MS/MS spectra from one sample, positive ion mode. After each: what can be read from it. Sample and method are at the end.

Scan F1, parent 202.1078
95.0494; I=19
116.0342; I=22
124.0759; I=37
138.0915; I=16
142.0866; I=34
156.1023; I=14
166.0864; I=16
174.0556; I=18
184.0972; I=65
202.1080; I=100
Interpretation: The ion is C9H16NO4+. Estimated probability 1.00. Observed at 34 s.
Peak formulas, by exact mass: 95.0494 C6H7O+ loss of C3H9NO3; 116.0342 C4H6NO3+ loss of C5H10O; 124.0759 C7H10NO+ loss of C2H6O3; 138.0915 C8H12NO+ loss of CH2O2 + H2O; 142.0866 C7H12NO2+ loss of C2H4O2; 156.1023 C8H14NO2+ loss of CH2O2; 166.0864 C9H12NO2+ loss of 2 H2O; 184.0972 C9H14NO3+ loss of H2O; 202.1080 precursor

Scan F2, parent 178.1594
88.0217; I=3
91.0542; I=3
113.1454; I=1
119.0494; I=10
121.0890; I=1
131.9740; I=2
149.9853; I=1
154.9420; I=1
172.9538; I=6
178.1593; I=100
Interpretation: Not annotated. Observed at 60 s.

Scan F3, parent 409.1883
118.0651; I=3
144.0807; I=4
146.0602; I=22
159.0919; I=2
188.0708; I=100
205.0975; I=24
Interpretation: The ion is C22H25N4O4+. Likely class: Indoles and derivatives. Estimated probability 0.99. Observed at 62 s.
Structure candidates for C11H12N2O2 [2M+H]+, most likely first: Tryptophan, NC(Cc1c[nH]c2ccccc12)C(=O)O: 30%; other: 70%
Peak formulas, by exact mass: 146.0602 C9H8NO+; 188.0708 C11H10NO2+; 205.0975 C11H13N2O2+

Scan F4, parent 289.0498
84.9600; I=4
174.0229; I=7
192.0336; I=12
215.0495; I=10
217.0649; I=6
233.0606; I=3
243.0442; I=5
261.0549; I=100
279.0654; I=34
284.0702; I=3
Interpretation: Not annotated. Observed at 66 s.

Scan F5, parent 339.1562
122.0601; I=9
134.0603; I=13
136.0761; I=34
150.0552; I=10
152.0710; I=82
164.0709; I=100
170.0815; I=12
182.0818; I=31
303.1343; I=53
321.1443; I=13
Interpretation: The ion is C16H23N2O6+. Estimated probability 0.93. Observed at 84 s.
Peak formulas, by exact mass: 122.0601 C7H8NO+; 134.0603 C8H8NO+; 136.0761 C8H10NO+; 150.0552 C8H8NO2+ loss of C8H15NO4; 152.0710 C8H10NO2+ loss of C8H13NO4; 164.0709 C9H10NO2+ loss of C7H13NO4; 170.0815 C8H12NO3+ loss of C8H11NO3; 182.0818 C9H12NO3+ loss of C7H11NO3; 303.1343 C16H19N2O4+ loss of 2 H2O; 321.1443 C16H21N2O5+ loss of H2O

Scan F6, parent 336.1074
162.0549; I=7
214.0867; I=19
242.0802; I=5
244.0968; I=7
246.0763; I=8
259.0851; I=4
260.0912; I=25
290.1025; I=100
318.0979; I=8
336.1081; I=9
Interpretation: Best ion formula, uncertain: C16H18NO7+. Estimated probability 0.79. Observed at 97 s.
Peak formulas, by exact mass: 162.0549 C9H8NO2+ loss of C7H10O5; 214.0867 C13H12NO2+ loss of C3H6O5; 244.0968 C14H14NO3+ loss of C2H4O4; 246.0763 C13H12NO4+ loss of C3H6O3; 260.0912 C14H14NO4+ loss of C2H4O3; 290.1025 C15H16NO5+ loss of CH2O2; 318.0979 C16H16NO6+ loss of H2O; 336.1081 precursor

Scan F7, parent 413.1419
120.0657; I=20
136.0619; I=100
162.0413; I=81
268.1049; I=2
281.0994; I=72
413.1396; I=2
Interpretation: [M+H]+, C15H20N6O8, CC(O)C(NC(=O)Nc1ncnc2c1ncn2C1OC(CO)C(O)C1O)C(=O)O, N6-Threonylcarbamoyladenosine [level 2] Stereochemistry is not determined. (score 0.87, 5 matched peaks). Observed at 101 s.
Peak formulas, by exact mass: 120.0657 C4H10NO3+ (*NC(C(=O)O)C(C)O); 136.0619 C5H6N5+ protonated adenine; 162.0413 C6H4N5O+; 281.0994 C10H13N6O4+ (*n1cnc2c(NC(=O)NC(C(=O)O)C(C)O)ncnc21); 413.1396 precursor

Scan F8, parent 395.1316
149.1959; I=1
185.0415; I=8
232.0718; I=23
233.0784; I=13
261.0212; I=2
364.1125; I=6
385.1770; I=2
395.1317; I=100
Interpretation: [M+Na]+ of C17H24O9: Syringin, COc1cc(C=CCO)cc(OC)c1OC1OC(CO)C(O)C(O)C1O, or an isomer much like it. Likely class: Organooxygen compounds. Estimated probability 0.90. Observed at 102 s.
Structure candidates for C17H24O9 [M+Na]+, most likely first: Syringin, COc1cc(C=CCO)cc(OC)c1OC1OC(CO)C(O)C(O)C1O: 90%; other: 10%
Peak formulas, by exact mass: 185.0415 C6H10NaO5+; 232.0718 C11H13NaO4+•; 233.0784 C11H14NaO4+ loss of C6H10O5; 261.0212 C7H10NaO9+ loss of C10H14; 364.1125 C16H21NaO8+•; 395.1317 precursor

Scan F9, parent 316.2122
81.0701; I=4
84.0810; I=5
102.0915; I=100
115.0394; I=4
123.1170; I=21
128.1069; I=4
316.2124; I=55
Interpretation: Likely formula C16H29NO5 ([M+H]+, ion C16H30NO5+). Estimated probability 0.91. Observed at 104 s.
Structure candidates for C16H29NO5 [M+H]+, most likely first: COC(=O)CCC(=O)OCCN1C(C)(C)CC(O)CC1(C)C: 11%; CC1(C)CC(OC(=O)CCCC(=O)O)CC(C)(C)N1CCO (in silico): 3%; COC(=O)CCC(=O)OC1CC(C)(C)N(CCO)C(C)(C)C1 (in silico): 3%; other: 83%
Peak formulas, by exact mass: 81.0701 C6H9+; 84.0810 C5H10N+; 102.0915 C5H12NO+; 115.0394 C5H7O3+; 123.1170 C9H15+ loss of C7H15NO5; 316.2124 precursor

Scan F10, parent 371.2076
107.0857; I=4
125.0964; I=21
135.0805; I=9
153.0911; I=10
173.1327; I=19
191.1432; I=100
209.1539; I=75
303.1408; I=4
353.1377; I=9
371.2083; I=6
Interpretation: Level 3: related to the [M+H]+ ion of icariside B5, CC1=CC(=O)CC(C)(C)C1(O)CCC(C)OC1OC(CO)C(O)C(O)C1O, with -H2O (-18.0106 Da). (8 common, 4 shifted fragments) Ion formula C19H31O7+. Treat the relationship as a lead only. Observed at 115 s.
Peak formulas, by exact mass: 107.0857 C8H11+; 125.0964 C8H13O+; 135.0805 C9H11O+; 153.0911 C9H13O2+; 173.1327 C13H17+ loss of C6H14O7; 191.1432 C13H19O+ loss of C6H12O6; 209.1539 C13H21O2+ loss of C6H10O5; 371.2083 precursor

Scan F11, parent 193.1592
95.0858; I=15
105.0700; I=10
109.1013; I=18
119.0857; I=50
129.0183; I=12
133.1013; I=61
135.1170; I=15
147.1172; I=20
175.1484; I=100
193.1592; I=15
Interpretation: The ion is C13H21O+. Likely class: Prenol lipids. Estimated probability 1.00. Observed at 115 s.
Structure candidates, most likely first: Ionone, CC(=O)C=CC1C(C)=CCCC1(C)C as [M+H]+: 15%; 4-(6,6-dimethyl-2-bicyclo[3.1.1]hept-2-enyl)butan-2-one, CC(=O)CCC1=CCC2CC1C2(C)C as [M+H]+: 3%; C=C1CCC(O)C(C)(C)C1CCC(C)=O as [M+H-H2O]+: 3%; other: 79%
Peak formulas, by exact mass: 95.0858 C7H11+ loss of C6H10O; 105.0700 C8H9+ loss of C5H12O; 109.1013 C8H13+ loss of C5H8O; 119.0857 C9H11+ loss of C4H10O; 133.1013 C10H13+ loss of C3H8O; 135.1170 C10H15+ loss of C3H6O; 147.1172 C11H15+ loss of C2H6O; 175.1484 C13H19+ loss of H2O; 193.1592 precursor

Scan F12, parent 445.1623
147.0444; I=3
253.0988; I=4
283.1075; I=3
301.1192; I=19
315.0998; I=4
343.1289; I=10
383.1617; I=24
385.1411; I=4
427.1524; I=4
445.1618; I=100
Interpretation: Likely formula C17H30N2O8S ([M+Na]+, ion C17H30N2NaO8S+). Another ion of the same compound would help confirm this. Estimated probability 0.92. Observed at 118 s.
Peak formulas, by exact mass: 147.0444 C9H7O2+; 253.0988 C10H18N2NaO2S+ loss of C7H12O6; 343.1289 C13H24N2NaO5S+ loss of C4H6O3; 383.1617 C16H28N2NaO5S+ loss of CH2O3; 385.1411 C15H26N2NaO6S+ loss of C2H4O2; 427.1524 C17H28N2NaO7S+ loss of H2O; 445.1618 precursor

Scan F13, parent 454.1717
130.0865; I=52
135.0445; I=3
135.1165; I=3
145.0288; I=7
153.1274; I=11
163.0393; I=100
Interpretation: The ion is C21H28NO10+. Estimated probability 0.95. Observed at 126 s.
Peak formulas, by exact mass: 130.0865 C6H12NO2+; 145.0288 C9H5O2+; 153.1274 C10H17O+; 163.0393 C9H7O3+

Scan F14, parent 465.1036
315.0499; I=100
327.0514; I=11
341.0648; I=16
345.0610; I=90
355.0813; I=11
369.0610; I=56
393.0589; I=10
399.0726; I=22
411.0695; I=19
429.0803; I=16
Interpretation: The ion is C21H21O12+. Estimated probability 1.00. Observed at 128 s.
Peak formulas, by exact mass: 315.0499 C16H11O7+ loss of C5H10O5; 327.0514 C17H11O7+ loss of C4H10O5; 341.0648 C18H13O7+ loss of C3H8O5; 345.0610 C17H13O8+ loss of C4H8O4; 355.0813 C19H15O7+ loss of C2H6O5; 369.0610 C19H13O8+ loss of C2H8O4; 399.0726 C20H15O9+ loss of CH6O3; 411.0695 C21H15O9+ loss of 3 H2O; 429.0803 C21H17O10+ loss of 2 H2O

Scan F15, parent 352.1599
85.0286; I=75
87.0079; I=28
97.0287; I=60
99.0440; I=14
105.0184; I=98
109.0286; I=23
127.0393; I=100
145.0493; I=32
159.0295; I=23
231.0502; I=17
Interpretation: Likely formula C14H22O9 ([M+NH4]+, ion C14H26NO9+). Estimated probability 0.98. Observed at 131 s.
Peak formulas, by exact mass: 85.0286 C4H5O2+; 87.0079 C3H3O3+; 97.0287 C5H5O2+; 99.0440 C5H7O2+; 105.0184 C3H5O4+; 109.0286 C6H5O2+; 127.0393 C6H7O3+; 145.0493 C6H9O4+; 159.0295 C6H7O5+ loss of C8H19NO4

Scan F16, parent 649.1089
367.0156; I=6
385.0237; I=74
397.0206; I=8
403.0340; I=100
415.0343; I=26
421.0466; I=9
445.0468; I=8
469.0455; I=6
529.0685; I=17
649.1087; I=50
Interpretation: Not annotated. Observed at 132 s.

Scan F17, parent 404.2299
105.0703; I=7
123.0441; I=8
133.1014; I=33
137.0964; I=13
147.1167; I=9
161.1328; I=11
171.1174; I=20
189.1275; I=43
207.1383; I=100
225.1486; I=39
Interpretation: Likely formula C19H30O8 ([M+NH4]+, ion C19H34NO8+). Estimated probability 0.91. Observed at 136 s.
Peak formulas, by exact mass: 105.0703 C8H9+; 123.0441 C7H7O2+; 133.1014 C10H13+; 137.0964 C9H13O+; 147.1167 C11H15+; 161.1328 C12H17+; 171.1174 C13H15+; 189.1275 C13H17O+; 207.1383 C13H19O2+ loss of C6H15NO6; 225.1486 C13H21O3+ loss of C6H13NO5

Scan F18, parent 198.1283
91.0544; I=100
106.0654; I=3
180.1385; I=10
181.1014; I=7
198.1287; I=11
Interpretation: The ion is C14H16N+. Likely class: Benzene and substituted derivatives. Estimated probability 1.00. Observed at 141 s.
Peak formulas, by exact mass: 91.0544 C7H7+ loss of C7H9N; 181.1014 C14H13+ loss of NH3; 198.1287 precursor

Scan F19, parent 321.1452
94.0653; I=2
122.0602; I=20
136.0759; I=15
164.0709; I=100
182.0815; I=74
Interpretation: The ion is C16H21N2O5+. Estimated probability 0.98. Observed at 141 s.
Peak formulas, by exact mass: 122.0602 C7H8NO+ loss of C9H13NO4; 136.0759 C8H10NO+ loss of C8H11NO4; 164.0709 C9H10NO2+ loss of C7H11NO3; 182.0815 C9H12NO3+ loss of C7H9NO2

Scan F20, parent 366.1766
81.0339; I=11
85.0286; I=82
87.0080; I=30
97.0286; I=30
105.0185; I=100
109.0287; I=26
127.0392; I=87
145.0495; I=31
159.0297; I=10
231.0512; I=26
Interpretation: Likely formula C15H24O9 ([M+NH4]+, ion C15H28NO9+). Estimated probability 0.98. Observed at 143 s.
Structure candidates for C15H24O9 [M+NH4]+, most likely first: CCC=CCCOC1OC(COC(=O)CC(=O)O)C(O)C(O)C1O: 43%; other: 57%
Peak formulas, by exact mass: 81.0339 C5H5O+; 85.0286 C4H5O2+; 87.0080 C3H3O3+; 97.0286 C5H5O2+; 105.0185 C3H5O4+; 109.0287 C6H5O2+; 127.0392 C6H7O3+; 145.0495 C6H9O4+; 159.0297 C6H7O5+

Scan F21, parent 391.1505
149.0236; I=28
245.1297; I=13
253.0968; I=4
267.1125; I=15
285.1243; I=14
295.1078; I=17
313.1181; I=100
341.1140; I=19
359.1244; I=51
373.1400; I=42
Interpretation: Likely formula C19H22N2O7 ([M+H]+, ion C19H23N2O7+). Estimated probability 0.86. Observed at 144 s.
Structure candidates for C19H22N2O7 [M+H]+, most likely first: Cc1c(C=O)[nH]c(Cc2[nH]c(C(=O)O)c(C)c2CCC(=O)O)c1CCC(=O)O: 16%; other: 84%
Peak formulas, by exact mass: 149.0236 C8H5O3+; 245.1297 C14H17N2O2+ loss of C5H6O5; 267.1125 C16H15N2O2+ loss of C3H8O5; 285.1243 C16H17N2O3+ loss of C3H6O4; 295.1078 C17H15N2O3+ loss of C2H8O4; 313.1181 C17H17N2O4+ loss of C2H6O3; 341.1140 C18H17N2O5+ loss of CH6O2; 359.1244 C18H19N2O6+ loss of CH4O; 373.1400 C19H21N2O6+ loss of H2O

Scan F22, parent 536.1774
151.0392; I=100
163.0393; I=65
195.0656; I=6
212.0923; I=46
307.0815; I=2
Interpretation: The ion is C25H30NO12+. Estimated probability 1.00. Observed at 144 s.
Peak formulas, by exact mass: 151.0392 C8H7O3+; 163.0393 C9H7O3+; 195.0656 C10H11O4+; 212.0923 C10H14NO4+

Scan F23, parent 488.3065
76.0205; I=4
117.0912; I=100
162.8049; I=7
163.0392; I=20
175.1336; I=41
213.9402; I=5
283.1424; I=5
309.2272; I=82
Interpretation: Likely formula C21H42O11 ([M+NH4]+, ion C21H46NO11+). Estimated probability 0.98. Observed at 150 s.
Structure candidates for C21H42O11 [M+NH4]+, most likely first: CC(O)COC(C)COC(C)COC(C)COC(C)COC1OC(CO)C(O)C(O)C1O (in silico): 9%; CC(CO)OCC(C)OCC(C)OCC(C)OCC(C)OC1OC(CO)C(O)C(O)C1O (in silico): 9%; other: 82%
Peak formulas, by exact mass: 117.0912 C6H13O2+; 163.0392 C9H7O3+; 175.1336 C9H19O3+; 309.2272 C15H33O6+ loss of C6H13NO5

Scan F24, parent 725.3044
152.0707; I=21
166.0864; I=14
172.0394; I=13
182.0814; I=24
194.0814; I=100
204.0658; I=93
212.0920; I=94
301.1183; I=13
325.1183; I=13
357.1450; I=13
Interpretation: No confident match or formula. Observed at 154 s.

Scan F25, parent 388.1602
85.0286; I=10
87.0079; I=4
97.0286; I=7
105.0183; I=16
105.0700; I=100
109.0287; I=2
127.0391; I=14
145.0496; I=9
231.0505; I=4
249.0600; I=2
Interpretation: Likely formula C17H22O9 ([M+NH4]+, ion C17H26NO9+). Estimated probability 0.99. Observed at 155 s.
Structure candidates for C17H22O9 [M+NH4]+, most likely first: CC(OC1OC(COC(=O)CC(=O)O)C(O)C(O)C1O)c1ccccc1 (in silico): 19%; O=C(O)CC(=O)OCC1OC(OCCc2ccccc2)C(O)C(O)C1O (in silico): 3%; other: 78%
Peak formulas, by exact mass: 85.0286 C4H5O2+; 87.0079 C3H3O3+; 97.0286 C5H5O2+; 105.0183 C3H5O4+; 105.0700 C8H9+; 127.0391 C6H7O3+; 145.0496 C6H9O4+; 231.0505 C9H11O7+ loss of C8H15NO2

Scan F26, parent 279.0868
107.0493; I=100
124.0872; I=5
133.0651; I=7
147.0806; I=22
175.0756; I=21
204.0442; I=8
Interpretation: The ion is C14H15O6+. Another ion of the same compound would help confirm this. Estimated probability 0.93. Observed at 155 s.
Peak formulas, by exact mass: 107.0493 C7H7O+ loss of C7H8O5; 133.0651 C9H9O+ loss of C5H6O5; 147.0806 C10H11O+ loss of C4H4O5; 175.0756 C11H11O2+ loss of C3H4O4

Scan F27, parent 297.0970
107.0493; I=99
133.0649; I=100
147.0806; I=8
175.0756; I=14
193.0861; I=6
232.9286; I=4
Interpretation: Likely formula C14H16O7 ([M+H]+, ion C14H17O7+). Estimated probability 0.92. Observed at 156 s.
Structure candidates for C14H16O7 [M+H]+, most likely first: O=C(O)CC(=O)OC(CCc1ccc(O)cc1)CC(=O)O (in silico): 21%; other: 79%
Peak formulas, by exact mass: 107.0493 C7H7O+ loss of C7H10O6; 133.0649 C9H9O+ loss of C5H8O6; 147.0806 C10H11O+ loss of C4H6O6; 175.0756 C11H11O2+ loss of C3H6O5; 193.0861 C11H13O3+ loss of C3H4O4

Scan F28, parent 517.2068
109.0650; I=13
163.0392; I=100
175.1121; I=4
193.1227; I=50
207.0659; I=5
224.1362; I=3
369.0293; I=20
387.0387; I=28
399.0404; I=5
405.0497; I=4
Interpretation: The ion is C27H33O10+. Estimated probability 0.99. Observed at 157 s.
Peak formulas, by exact mass: 109.0650 C7H9O+; 163.0392 C9H7O3+; 175.1121 C12H15O+; 193.1227 C12H17O2+; 207.0659 C11H11O4+

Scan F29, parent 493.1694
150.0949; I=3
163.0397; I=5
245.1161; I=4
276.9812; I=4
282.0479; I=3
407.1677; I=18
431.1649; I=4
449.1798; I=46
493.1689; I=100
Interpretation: Likely formula C22H30O11 ([M+Na]+, ion C22H30NaO11+). Estimated probability 0.96. Observed at 159 s.
Peak formulas, by exact mass: 163.0397 C9H7O3+; 245.1161 C13H18NaO3+; 276.9812 C6H6NaO11+; 407.1677 C19H28NaO8+ loss of C3H2O3; 449.1798 C21H30NaO9+ loss of CO2; 493.1689 precursor

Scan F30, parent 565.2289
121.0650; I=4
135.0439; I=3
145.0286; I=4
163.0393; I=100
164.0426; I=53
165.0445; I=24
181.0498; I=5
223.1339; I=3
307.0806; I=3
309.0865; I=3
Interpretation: Likely formula C28H36O12 ([M+H]+, ion C28H37O12+). Estimated probability 0.93. Observed at 160 s.
Peak formulas, by exact mass: 121.0650 C8H9O+; 145.0286 C9H5O2+; 163.0393 C9H7O3+; 181.0498 C9H9O4+

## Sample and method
Organism or sample type: Cucumis melo (melon)
Instrument: Q Exactive
Time: 5 days
Material: leaves
Treatment: Bacillus subtilis triple mutant alone
Data set: bacterized leaves
Tags: Leaves changes after bacterization
